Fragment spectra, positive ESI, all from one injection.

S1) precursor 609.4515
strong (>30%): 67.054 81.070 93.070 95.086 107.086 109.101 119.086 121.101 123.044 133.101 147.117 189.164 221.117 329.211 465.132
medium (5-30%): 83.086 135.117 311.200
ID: Likely formula C39H60O5 ([M+H]+, ion C39H61O5+). Retention time: 572 s.
Peaks:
m/z 67.054 C5H7+
m/z 81.070 C6H9+
m/z 83.086 C6H11+
m/z 93.070 C7H9+
m/z 95.086 C7H11+
m/z 107.086 C8H11+
m/z 109.101 C8H13+
m/z 119.086 C9H11+
m/z 123.044 C7H7O2+
m/z 133.101 C10H13+
m/z 135.117 C10H15+
m/z 147.117 C11H15+
m/z 189.164 C14H21+
m/z 221.117 C13H17O3+
m/z 311.200 C21H27O2+
m/z 329.211 C21H29O3+

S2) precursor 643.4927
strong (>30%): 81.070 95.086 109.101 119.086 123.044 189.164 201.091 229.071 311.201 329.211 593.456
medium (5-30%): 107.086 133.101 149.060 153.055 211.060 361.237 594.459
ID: Likely formula C40H66O6 ([M+H]+, ion C40H67O6+). Retention time: 610 s.
Peaks:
m/z 81.070 C6H9+
m/z 95.086 C7H11+
m/z 107.086 C8H11+
m/z 109.101 C8H13+
m/z 119.086 C9H11+
m/z 123.044 C7H7O2+
m/z 133.101 C10H13+
m/z 149.060 C9H9O2+
m/z 153.055 C8H9O3+
m/z 189.164 C14H21+
m/z 201.091 C13H13O2+
m/z 211.060 C10H11O5+
m/z 229.071 C10H13O6+
m/z 311.201 C21H27O2+
m/z 329.211 C21H29O3+
m/z 361.237 C22H33O4+
m/z 593.456 C39H61O4+ (CH6O2 lost)

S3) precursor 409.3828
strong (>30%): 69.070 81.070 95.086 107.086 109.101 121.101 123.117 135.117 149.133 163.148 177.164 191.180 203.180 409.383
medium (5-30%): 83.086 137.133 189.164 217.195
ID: Ion formula C30H49+; adduct and structure open. Retention time: 641 s.
Peaks:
m/z 69.070 C5H9+
m/z 81.070 C6H9+
m/z 83.086 C6H11+
m/z 95.086 C7H11+
m/z 107.086 C8H11+
m/z 109.101 C8H13+
m/z 123.117 C9H15+
m/z 135.117 C10H15+
m/z 137.133 C10H17+
m/z 149.133 C11H17+
m/z 163.148 C12H19+
m/z 177.164 C13H21+
m/z 189.164 C14H21+
m/z 191.180 C14H23+
m/z 203.180 C15H23+
m/z 217.195 C16H25+ (C14H24 lost)
m/z 409.383 precursor

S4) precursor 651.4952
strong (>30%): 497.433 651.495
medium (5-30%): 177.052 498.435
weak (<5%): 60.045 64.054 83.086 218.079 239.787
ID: Ion formula C40H68NaO5+; adduct and structure open. Another ion of the same compound would help confirm this. Retention time: 707 s.
Peaks:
m/z 177.052 C8H10NaO3+
m/z 497.433 C32H58NaO2+ (C8H10O3 lost)
m/z 651.495 precursor

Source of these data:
Organism or sample type: Alternaria
Mass spectrometer: Q Exactive
Study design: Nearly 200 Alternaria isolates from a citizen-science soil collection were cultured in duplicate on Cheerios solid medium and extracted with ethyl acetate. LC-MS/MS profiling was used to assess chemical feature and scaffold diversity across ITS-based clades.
Material: fungal culture extract
Extract: ethyl acetate
Method: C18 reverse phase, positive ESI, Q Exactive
Time: 3 weeks
Dataset: Chemical and Genetic Fungal Diversity
Repository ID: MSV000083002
